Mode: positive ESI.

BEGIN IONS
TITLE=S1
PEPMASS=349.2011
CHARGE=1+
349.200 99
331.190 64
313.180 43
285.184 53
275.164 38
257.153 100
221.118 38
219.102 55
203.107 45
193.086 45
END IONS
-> Ion formula C20H29O5+; adduct and structure open. (p = 1.00). Elutes at 530 s.
Peak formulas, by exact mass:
  193.086 = C11H13O3+
  203.107 = C13H15O2+
  219.102 = C13H15O3+
  221.118 = C13H17O3+
  257.153 = C17H21O2+ (loss of C3H8O3)
  275.164 = C17H23O3+ (loss of C3H6O2)
  313.180 = C20H25O3+ (loss of 2 H2O)
  331.190 = C20H27O4+ (loss of H2O)
  349.200 = C20H29O5+ (precursor)

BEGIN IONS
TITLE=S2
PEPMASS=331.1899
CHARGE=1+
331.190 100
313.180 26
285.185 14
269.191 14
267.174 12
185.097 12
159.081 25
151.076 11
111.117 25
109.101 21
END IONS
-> Ion formula C20H27O4+; adduct and structure open. (p = 1.00). Elutes at 536 s.
Peak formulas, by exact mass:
  109.101 = C8H13+
  111.117 = C8H15+
  151.076 = C9H11O2+
  159.081 = C11H11O+
  185.097 = C13H13O+
  267.174 = C19H23O+ (loss of CH2O2 + H2O)
  269.191 = C19H25O+ (loss of CH2O3)
  285.185 = C19H25O2+ (loss of CH2O2)
  313.180 = C20H25O3+ (loss of H2O)
  331.190 = C20H27O4+ (precursor)

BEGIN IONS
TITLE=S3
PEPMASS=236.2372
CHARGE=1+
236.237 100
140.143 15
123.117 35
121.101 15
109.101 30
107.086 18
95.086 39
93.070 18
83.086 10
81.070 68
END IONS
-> Ion C16H30N+, likely [M+H]+ of C16H29N; structure open. (p = 0.88). Elutes at 539 s.
Peak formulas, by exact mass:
  81.070 = C6H9+
  83.086 = C6H11+
  93.070 = C7H9+
  95.086 = C7H11+
  107.086 = C8H11+
  109.101 = C8H13+
  121.101 = C9H13+
  123.117 = C9H15+
  140.143 = C9H18N+ (loss of C7H12)
  236.237 = C16H30N+ (precursor)

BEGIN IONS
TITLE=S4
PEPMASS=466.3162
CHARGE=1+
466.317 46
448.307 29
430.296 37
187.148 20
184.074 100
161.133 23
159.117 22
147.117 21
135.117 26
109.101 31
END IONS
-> Precursor ion composition C26H44NO6+; no structure assigned. Elutes at 543 s.
Peak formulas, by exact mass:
  109.101 = C8H13+
  135.117 = C10H15+
  147.117 = C11H15+
  159.117 = C12H15+
  161.133 = C12H17+
  184.074 = C9H12O4+•
  187.148 = C14H19+
  430.296 = C26H40NO4+ (loss of 2 H2O)
  448.307 = C26H42NO5+ (loss of H2O)
  466.317 = C26H44NO6+ (precursor)

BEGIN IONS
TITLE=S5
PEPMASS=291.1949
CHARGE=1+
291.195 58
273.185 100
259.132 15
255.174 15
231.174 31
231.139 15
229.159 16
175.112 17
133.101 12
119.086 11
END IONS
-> Ion C18H27O3+, likely [M+H]+ of C18H26O3; structure open. (p = 0.94). Elutes at 545 s.
Peak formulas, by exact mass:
  119.086 = C9H11+
  175.112 = C12H15O+
  229.159 = C16H21O+ (loss of C2H6O2)
  231.139 = C15H19O2+ (loss of C3H8O)
  231.174 = C16H23O+ (loss of C2H4O2)
  255.174 = C18H23O+ (loss of 2 H2O)
  273.185 = C18H25O2+ (loss of H2O)
  291.195 = C18H27O3+ (precursor)

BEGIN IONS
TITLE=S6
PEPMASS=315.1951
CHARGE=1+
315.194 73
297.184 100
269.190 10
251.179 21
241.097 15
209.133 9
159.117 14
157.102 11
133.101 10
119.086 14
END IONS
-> Level 3: related to the [M+H-H2O]+ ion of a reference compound, CC1(C(=O)O)CCCC2(C)C1CCC13CC(CCC21)C1(CO)OC31, with -H2 (-2.0157 Da). That gives C20H27O3+. Treat the relationship as a lead only. Elutes at 546 s.
Peak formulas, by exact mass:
  119.086 = C9H11+
  157.102 = C12H13+
  159.117 = C12H15+
  209.133 = C16H17+
  251.179 = C19H23+ (loss of CH2O2 + H2O)
  269.190 = C19H25O+ (loss of CH2O2)
  297.184 = C20H25O2+ (loss of H2O)
  315.194 = C20H27O3+ (precursor)

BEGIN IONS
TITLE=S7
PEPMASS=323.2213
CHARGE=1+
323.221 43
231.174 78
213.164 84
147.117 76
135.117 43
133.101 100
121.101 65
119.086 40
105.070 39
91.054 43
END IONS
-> Ion formula C19H31O4+; adduct and structure open. (p = 1.00). Elutes at 548 s.
Peak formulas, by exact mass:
  91.054 = C7H7+
  105.070 = C8H9+
  119.086 = C9H11+
  121.101 = C9H13+
  135.117 = C10H15+
  147.117 = C11H15+
  213.164 = C16H21+
  231.174 = C16H23O+ (loss of C3H8O3)
  323.221 = C19H31O4+ (precursor)

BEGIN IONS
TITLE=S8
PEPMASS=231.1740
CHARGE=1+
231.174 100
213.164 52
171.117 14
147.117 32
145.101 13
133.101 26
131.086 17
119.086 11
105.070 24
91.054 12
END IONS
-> Ion formula C16H23O+; adduct and structure open. (p = 1.00). Elutes at 548 s.
Peak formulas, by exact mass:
  91.054 = C7H7+
  105.070 = C8H9+
  119.086 = C9H11+
  131.086 = C10H11+
  147.117 = C11H15+ (loss of C5H8O)
  171.117 = C13H15+ (loss of C3H8O)
  213.164 = C16H21+ (loss of H2O)
  231.174 = C16H23O+ (precursor)

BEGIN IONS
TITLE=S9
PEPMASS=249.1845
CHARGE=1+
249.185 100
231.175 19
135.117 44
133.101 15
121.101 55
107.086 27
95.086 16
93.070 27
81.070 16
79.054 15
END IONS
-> Ion formula C16H25O2+; adduct and structure open. (p = 1.00). Elutes at 549 s.
Peak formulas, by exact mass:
  79.054 = C6H7+
  81.070 = C6H9+
  93.070 = C7H9+
  95.086 = C7H11+
  107.086 = C8H11+
  121.101 = C9H13+
  135.117 = C10H15+
  231.175 = C16H23O+ (loss of H2O)
  249.185 = C16H25O2+ (precursor)

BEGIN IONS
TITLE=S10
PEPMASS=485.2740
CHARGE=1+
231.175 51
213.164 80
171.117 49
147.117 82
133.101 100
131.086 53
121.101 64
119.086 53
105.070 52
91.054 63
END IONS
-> Ion formula C25H41O9+; adduct and structure open. (p = 0.97). Elutes at 550 s.
Peak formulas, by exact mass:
  91.054 = C7H7+
  105.070 = C8H9+
  119.086 = C9H11+
  121.101 = C9H13+
  131.086 = C10H11+
  147.117 = C11H15+
  171.117 = C13H15+
  213.164 = C16H21+
  231.175 = C16H23O+

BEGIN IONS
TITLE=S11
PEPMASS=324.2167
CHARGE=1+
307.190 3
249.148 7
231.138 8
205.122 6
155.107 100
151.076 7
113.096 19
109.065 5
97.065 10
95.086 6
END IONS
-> Ion formula C18H30NO4+; adduct and structure open. (p = 1.00). Elutes at 553 s.
Peak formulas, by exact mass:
  95.086 = C7H11+
  97.065 = C6H9O+
  109.065 = C7H9O+
  113.096 = C7H13O+
  151.076 = C9H11O2+
  155.107 = C9H15O2+
  205.122 = C13H17O2+
  231.138 = C15H19O2+ (loss of C3H11NO2)
  249.148 = C15H21O3+ (loss of C3H9NO)

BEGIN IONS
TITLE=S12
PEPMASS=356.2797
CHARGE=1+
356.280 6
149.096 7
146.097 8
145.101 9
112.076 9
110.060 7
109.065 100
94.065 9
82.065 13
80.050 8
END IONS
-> Ion formula C20H38NO4+; adduct and structure open. (p = 0.94). Elutes at 555 s.
Peak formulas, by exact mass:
  80.050 = C5H6N+
  82.065 = C5H8N+
  94.065 = C6H8N+
  109.065 = C7H9O+
  110.060 = C6H8NO+
  112.076 = C6H10NO+
  146.097 = C10H12N+
  149.096 = C10H13O+
  356.280 = C20H38NO4+ (precursor)

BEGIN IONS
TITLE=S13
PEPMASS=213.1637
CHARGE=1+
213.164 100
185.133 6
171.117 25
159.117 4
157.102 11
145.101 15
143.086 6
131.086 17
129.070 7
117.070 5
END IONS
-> Ion formula C16H21+; adduct and structure open. (p = 1.00). Elutes at 558 s.
Peak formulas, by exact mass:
  117.070 = C9H9+ (loss of C7H12)
  129.070 = C10H9+ (loss of C6H12)
  131.086 = C10H11+ (loss of C6H10)
  143.086 = C11H11+ (loss of C5H10)
  157.102 = C12H13+ (loss of C4H8)
  159.117 = C12H15+ (loss of C4H6)
  171.117 = C13H15+ (loss of C3H6)
  185.133 = C14H17+ (loss of C2H4)
  213.164 = C16H21+ (precursor)

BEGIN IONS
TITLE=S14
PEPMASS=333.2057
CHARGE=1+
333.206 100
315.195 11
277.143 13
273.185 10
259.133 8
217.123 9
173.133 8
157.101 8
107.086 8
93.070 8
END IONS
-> Ion formula C20H29O4+; adduct and structure open. (p = 1.00). Elutes at 559 s.
Peak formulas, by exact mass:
  93.070 = C7H9+
  107.086 = C8H11+
  157.101 = C12H13+
  173.133 = C13H17+
  217.123 = C14H17O2+
  259.133 = C16H19O3+ (loss of C4H10O)
  273.185 = C18H25O2+ (loss of C2H4O2)
  277.143 = C16H21O4+ (loss of C4H8)
  315.195 = C20H27O3+ (loss of H2O)
  333.206 = C20H29O4+ (precursor)

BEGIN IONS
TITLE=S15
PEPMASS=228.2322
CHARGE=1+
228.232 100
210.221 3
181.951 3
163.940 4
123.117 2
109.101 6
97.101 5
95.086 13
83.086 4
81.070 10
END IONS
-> Ion formula C14H30NO+; adduct and structure open. (p = 1.00). Elutes at 561 s.
Peak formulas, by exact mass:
  81.070 = C6H9+
  83.086 = C6H11+
  95.086 = C7H11+
  97.101 = C7H13+
  109.101 = C8H13+
  123.117 = C9H15+
  228.232 = C14H30NO+ (precursor)

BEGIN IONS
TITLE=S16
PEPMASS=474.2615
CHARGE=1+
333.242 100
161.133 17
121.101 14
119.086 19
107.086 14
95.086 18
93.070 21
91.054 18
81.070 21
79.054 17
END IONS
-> Level 3: LPE 18:4 | C23H40NO7P | [M+H]+. Elutes at 562 s.
Peak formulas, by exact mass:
  79.054 = C6H7+
  81.070 = C6H9+
  91.054 = C7H7+
  93.070 = C7H9+
  95.086 = C7H11+
  107.086 = C8H11+
  119.086 = C9H11+
  121.101 = C9H13+
  161.133 = C12H17+
  333.242 = C21H33O3+

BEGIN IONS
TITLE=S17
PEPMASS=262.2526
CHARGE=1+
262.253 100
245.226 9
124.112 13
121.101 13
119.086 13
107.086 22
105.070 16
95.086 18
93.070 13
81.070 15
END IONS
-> Ion formula C18H32N+; adduct and structure open. (p = 1.00). Elutes at 563 s.
Peak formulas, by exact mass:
  81.070 = C6H9+
  93.070 = C7H9+
  95.086 = C7H11+
  105.070 = C8H9+
  107.086 = C8H11+
  119.086 = C9H11+
  121.101 = C9H13+
  124.112 = C8H14N+
  245.226 = C18H29+ (loss of NH3)
  262.253 = C18H32N+ (precursor)

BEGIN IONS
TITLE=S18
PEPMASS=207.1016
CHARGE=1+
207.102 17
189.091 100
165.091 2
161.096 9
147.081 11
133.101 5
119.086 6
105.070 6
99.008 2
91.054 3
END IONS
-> Ion formula C12H15O3+; adduct and structure open. (p = 0.99). Elutes at 563 s.
Peak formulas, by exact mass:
  105.070 = C8H9+
  119.086 = C9H11+ (loss of C3H4O3)
  147.081 = C10H11O+ (loss of C2H4O2)
  161.096 = C11H13O+ (loss of CH2O2)
  189.091 = C12H13O2+ (loss of H2O)
  207.102 = C12H15O3+ (precursor)

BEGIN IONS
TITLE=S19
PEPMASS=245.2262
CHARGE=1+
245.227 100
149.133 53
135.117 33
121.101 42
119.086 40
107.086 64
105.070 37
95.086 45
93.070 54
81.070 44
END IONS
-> Ion formula C18H29+; adduct and structure open. (p = 1.00). Elutes at 564 s.
Peak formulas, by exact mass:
  81.070 = C6H9+
  93.070 = C7H9+
  95.086 = C7H11+
  105.070 = C8H9+
  107.086 = C8H11+
  119.086 = C9H11+
  121.101 = C9H13+
  135.117 = C10H15+
  149.133 = C11H17+ (loss of C7H12)
  245.227 = C18H29+ (precursor)

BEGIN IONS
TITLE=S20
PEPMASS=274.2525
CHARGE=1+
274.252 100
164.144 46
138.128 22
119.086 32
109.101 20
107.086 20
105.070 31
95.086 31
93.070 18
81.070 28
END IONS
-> Ion C19H32N+, likely [M+H]+ of C19H31N; structure open. (p = 0.75). Elutes at 565 s.
Peak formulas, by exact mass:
  81.070 = C6H9+
  93.070 = C7H9+
  95.086 = C7H11+
  105.070 = C8H9+
  107.086 = C8H11+
  109.101 = C8H13+
  119.086 = C9H11+
  138.128 = C9H16N+
  164.144 = C11H18N+
  274.252 = C19H32N+ (precursor)

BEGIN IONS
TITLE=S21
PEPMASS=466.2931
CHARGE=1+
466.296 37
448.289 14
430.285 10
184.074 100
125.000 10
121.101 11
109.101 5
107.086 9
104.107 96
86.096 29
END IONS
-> lysophosphatidylcholine; LPC 14:1; C22H44NO7P; [M+H]+. Elutes at 568 s.
Peak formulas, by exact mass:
  86.096 = C5H12N+
  104.107 = C5H14NO+
  107.086 = C8H11+
  109.101 = C8H13+
  121.101 = C9H13+
  125.000 = C2H6O4P+
  184.074 = C5H15NO4P+
  466.296 = C22H45NO7P+ (precursor)

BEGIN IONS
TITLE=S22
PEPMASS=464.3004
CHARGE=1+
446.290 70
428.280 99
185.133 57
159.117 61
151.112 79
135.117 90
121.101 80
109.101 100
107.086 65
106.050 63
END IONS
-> Ion formula C26H42NO6+; adduct and structure open. (p = 1.00). Elutes at 569 s.
Peak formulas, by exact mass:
  106.050 = C3H8NO3+
  107.086 = C8H11+
  109.101 = C8H13+
  121.101 = C9H13+
  135.117 = C10H15+
  151.112 = C10H15O+
  159.117 = C12H15+
  185.133 = C14H17+
  428.280 = C26H38NO4+ (loss of 2 H2O)
  446.290 = C26H40NO5+ (loss of H2O)

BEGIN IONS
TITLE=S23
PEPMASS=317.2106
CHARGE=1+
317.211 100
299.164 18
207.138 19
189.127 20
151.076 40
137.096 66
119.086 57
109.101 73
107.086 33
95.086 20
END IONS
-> Ion C20H29O3+, likely [M+H]+ of C20H28O3; structure open. (p = 0.78). Elutes at 569 s.
Candidates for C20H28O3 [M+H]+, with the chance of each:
  hydroxyretinoate, CC(C=CC1=C(C)C(O)CCC1(C)C)=CC=CC(C)=CC(=O)O, p=18%
  CC(C=CC1=C(C)C(=O)C(O)CC1(C)C)=CC=CC(C)=CCO, p=7%
  CC(C=CC=C(C)C=CC(=O)C1(C)CC(O)CC1(C)C)=CC=O, p=5%
  CC(C=CC=C(C)C=CC12OC1(C)CC(O)CC2(C)C)=CC=O (in silico), p=3%
  not listed, p=67%
Peak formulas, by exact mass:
  95.086 = C7H11+
  107.086 = C8H11+
  109.101 = C8H13+
  119.086 = C9H11+
  137.096 = C9H13O+
  151.076 = C9H11O2+
  189.127 = C13H17O+
  207.138 = C13H19O2+
  317.211 = C20H29O3+ (precursor)

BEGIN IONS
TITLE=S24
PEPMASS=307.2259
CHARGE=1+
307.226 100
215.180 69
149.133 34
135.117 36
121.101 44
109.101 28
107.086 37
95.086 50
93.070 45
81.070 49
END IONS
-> Ion formula C19H31O3+; adduct and structure open. (p = 1.00). Elutes at 570 s.
Peak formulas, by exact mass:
  81.070 = C6H9+
  93.070 = C7H9+
  95.086 = C7H11+
  107.086 = C8H11+
  109.101 = C8H13+
  121.101 = C9H13+
  135.117 = C10H15+
  149.133 = C11H17+
  215.180 = C16H23+ (loss of C3H8O3)
  307.226 = C19H31O3+ (precursor)

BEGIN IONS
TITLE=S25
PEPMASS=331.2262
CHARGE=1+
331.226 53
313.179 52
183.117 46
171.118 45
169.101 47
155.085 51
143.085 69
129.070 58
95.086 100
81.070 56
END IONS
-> Ion formula C21H31O3+; adduct and structure open. (p = 1.00). Elutes at 571 s.
Peak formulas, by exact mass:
  81.070 = C6H9+
  95.086 = C7H11+
  129.070 = C10H9+
  143.085 = C11H11+
  155.085 = C12H11+
  169.101 = C13H13+
  171.118 = C13H15+
  183.117 = C14H15+
  331.226 = C21H31O3+ (precursor)

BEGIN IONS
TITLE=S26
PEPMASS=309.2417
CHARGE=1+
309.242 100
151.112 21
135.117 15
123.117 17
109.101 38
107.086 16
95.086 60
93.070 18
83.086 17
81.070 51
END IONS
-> Ion formula C19H33O3+; adduct and structure open. May be an in-source fragment. (p = 1.00). Elutes at 572 s.
Peak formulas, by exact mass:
  81.070 = C6H9+
  83.086 = C6H11+
  93.070 = C7H9+
  95.086 = C7H11+
  107.086 = C8H11+
  109.101 = C8H13+
  123.117 = C9H15+
  135.117 = C10H15+
  151.112 = C10H15O+
  309.242 = C19H33O3+ (precursor)

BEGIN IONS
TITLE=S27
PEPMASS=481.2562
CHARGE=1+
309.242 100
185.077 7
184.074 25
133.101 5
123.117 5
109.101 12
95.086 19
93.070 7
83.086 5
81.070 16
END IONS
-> Lipid LPG 16:2 (C22H41O9P, [M+H]+); chains and positions are not fixed. (p = 0.90). Elutes at 573 s.
Peak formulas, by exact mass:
  81.070 = C6H9+
  83.086 = C6H11+
  93.070 = C7H9+
  95.086 = C7H11+
  109.101 = C8H13+
  123.117 = C9H15+
  184.074 = C9H12O4+•
  309.242 = C19H33O3+

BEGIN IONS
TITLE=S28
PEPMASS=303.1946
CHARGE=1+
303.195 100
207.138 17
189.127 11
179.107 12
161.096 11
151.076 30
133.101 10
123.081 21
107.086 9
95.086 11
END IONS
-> Ion formula C19H27O3+; adduct and structure open. (p = 1.00). Elutes at 573 s.
Peak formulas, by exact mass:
  95.086 = C7H11+
  107.086 = C8H11+
  123.081 = C8H11O+
  151.076 = C9H11O2+
  161.096 = C11H13O+
  179.107 = C11H15O2+
  189.127 = C13H17O+
  207.138 = C13H19O2+ (loss of C6H8O)
  303.195 = C19H27O3+ (precursor)

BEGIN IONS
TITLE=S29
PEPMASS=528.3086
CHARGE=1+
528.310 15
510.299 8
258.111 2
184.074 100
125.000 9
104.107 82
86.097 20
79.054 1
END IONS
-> Lipid: LPC 19:5 (C27H46NO7P, [M+H]+). Elutes at 573 s.
Peak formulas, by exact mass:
  86.097 = C5H12N+
  104.107 = C5H14NO+
  125.000 = C2H6O4P+
  184.074 = C5H15NO4P+
  510.299 = C27H45NO6P+ (loss of H2O)
  528.310 = C27H47NO7P+ (precursor)

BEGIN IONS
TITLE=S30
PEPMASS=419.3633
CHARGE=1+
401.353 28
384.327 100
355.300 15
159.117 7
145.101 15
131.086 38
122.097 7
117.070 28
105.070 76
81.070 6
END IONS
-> Ion C26H47N2O2+, likely [M+H]+ of C26H46N2O2; structure open. (p = 0.85). Elutes at 573 s.
Peak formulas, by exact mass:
  81.070 = C6H9+
  105.070 = C8H9+
  117.070 = C9H9+
  122.097 = C8H12N+
  131.086 = C10H11+
  159.117 = C12H15+
  355.300 = C25H39O+ (loss of CH8N2O)
  384.327 = C26H42NO+ (loss of H2O + NH3)
  401.353 = C26H45N2O+ (loss of H2O)

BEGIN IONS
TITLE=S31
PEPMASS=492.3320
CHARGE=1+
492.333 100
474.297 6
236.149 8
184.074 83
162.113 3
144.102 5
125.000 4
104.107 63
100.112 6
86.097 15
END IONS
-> [M+H]+ of LDGTS 18:5, C28H45NO6 (rule-based lipid annotation). Elutes at 575 s.
Peak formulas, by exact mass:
  100.112 = C6H14N+
  144.102 = C7H14NO2+
  236.149 = C10H22NO5+
  492.333 = C28H46NO6+ (precursor)

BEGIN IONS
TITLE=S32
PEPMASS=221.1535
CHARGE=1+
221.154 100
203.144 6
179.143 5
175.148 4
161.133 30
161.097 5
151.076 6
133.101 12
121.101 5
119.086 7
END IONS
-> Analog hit: Walleminone | C=C1CC(O)C(O)C(C)C(=O)CC2C1CC2(C)C | [M+H-H2O]+ | delta -14.0157 | -CH2. That gives C14H21O2+. The formula is firmer than the structure. Elutes at 576 s.
Peak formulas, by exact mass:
  119.086 = C9H11+
  121.101 = C9H13+
  151.076 = C9H11O2+ (loss of C5H10)
  161.097 = C11H13O+ (loss of C3H8O)
  161.133 = C12H17+ (loss of C2H4O2)
  175.148 = C13H19+ (loss of CH2O2)
  203.144 = C14H19O+ (loss of H2O)
  221.154 = C14H21O2+ (precursor)

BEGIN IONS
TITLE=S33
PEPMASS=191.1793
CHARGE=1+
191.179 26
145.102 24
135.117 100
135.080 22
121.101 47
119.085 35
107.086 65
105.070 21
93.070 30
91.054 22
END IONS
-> Ion formula C14H23+; adduct and structure open. May be an in-source fragment. (p = 1.00). Elutes at 577 s.
Peak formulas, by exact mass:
  91.054 = C7H7+
  93.070 = C7H9+ (loss of C7H14)
  105.070 = C8H9+ (loss of C6H14)
  107.086 = C8H11+ (loss of C6H12)
  119.085 = C9H11+ (loss of C5H12)
  121.101 = C9H13+ (loss of C5H10)
  135.117 = C10H15+ (loss of C4H8)
  191.179 = C14H23+ (precursor)

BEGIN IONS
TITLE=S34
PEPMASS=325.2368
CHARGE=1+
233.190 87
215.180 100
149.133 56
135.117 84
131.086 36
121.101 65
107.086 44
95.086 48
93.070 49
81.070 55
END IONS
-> Ion formula C19H33O4+; adduct and structure open. (p = 1.00). Elutes at 578 s.
Peak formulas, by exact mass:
  81.070 = C6H9+
  93.070 = C7H9+
  95.086 = C7H11+
  107.086 = C8H11+
  121.101 = C9H13+
  131.086 = C10H11+
  135.117 = C10H15+
  149.133 = C11H17+
  215.180 = C16H23+
  233.190 = C16H25O+ (loss of C3H8O3)

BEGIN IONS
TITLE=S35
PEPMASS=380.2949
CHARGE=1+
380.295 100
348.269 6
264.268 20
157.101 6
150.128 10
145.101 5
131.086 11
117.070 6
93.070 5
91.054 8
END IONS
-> Ion formula probably C26H38NO+. (p = 0.78). Elutes at 578 s.
Peak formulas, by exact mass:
  91.054 = C7H7+
  93.070 = C7H9+
  117.070 = C9H9+
  131.086 = C10H11+
  150.128 = C10H16N+
  157.101 = C12H13+
  264.268 = C18H34N+
  348.269 = C25H34N+ (loss of CH4O)
  380.295 = C26H38NO+ (precursor)

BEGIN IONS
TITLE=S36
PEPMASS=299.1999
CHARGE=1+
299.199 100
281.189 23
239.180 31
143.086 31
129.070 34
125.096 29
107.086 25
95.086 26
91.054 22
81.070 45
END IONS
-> Ion formula C20H27O2+; adduct and structure open. (p = 1.00). Elutes at 579 s.
Peak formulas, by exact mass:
  81.070 = C6H9+
  91.054 = C7H7+
  95.086 = C7H11+
  107.086 = C8H11+
  125.096 = C8H13O+
  129.070 = C10H9+
  143.086 = C11H11+
  239.180 = C18H23+ (loss of C2H4O2)
  299.199 = C20H27O2+ (precursor)

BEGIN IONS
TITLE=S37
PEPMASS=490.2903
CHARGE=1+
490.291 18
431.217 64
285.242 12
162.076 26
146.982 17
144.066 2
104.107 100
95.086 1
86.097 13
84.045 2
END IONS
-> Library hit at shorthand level: LPC 14:0 | C22H46NO7P | [M+Na]+. Belongs to lysophosphatidylcholine. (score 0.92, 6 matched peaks). Elutes at 580 s.
Peak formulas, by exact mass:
  86.097 = C5H12N+
  104.107 = C5H14NO+
  146.982 = C2H5NaO4P+
  285.242 = C17H33O3+
  431.217 = C19H37NaO7P+ (loss of C3H9N)
  490.291 = C22H46NNaO7P+ (precursor)

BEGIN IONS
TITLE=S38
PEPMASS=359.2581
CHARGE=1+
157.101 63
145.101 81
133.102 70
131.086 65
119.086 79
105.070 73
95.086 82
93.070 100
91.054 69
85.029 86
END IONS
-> Ion formula C23H35O3+; adduct and structure open. (p = 0.99). Elutes at 581 s.
Peak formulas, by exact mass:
  85.029 = C4H5O2+
  91.054 = C7H7+
  93.070 = C7H9+
  95.086 = C7H11+
  105.070 = C8H9+
  119.086 = C9H11+
  131.086 = C10H11+
  157.101 = C12H13+

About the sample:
Source given for the study: environmental samples
MS platform: Q Exactive
This injection: latitude and longitude as deposited: 34.85 N, 121.59 W; extract: PPL solid-phase extraction, methanol elution; material: seawater dissolved organic matter; method: C18 reverse phase, positive ESI, Q Exactive
Data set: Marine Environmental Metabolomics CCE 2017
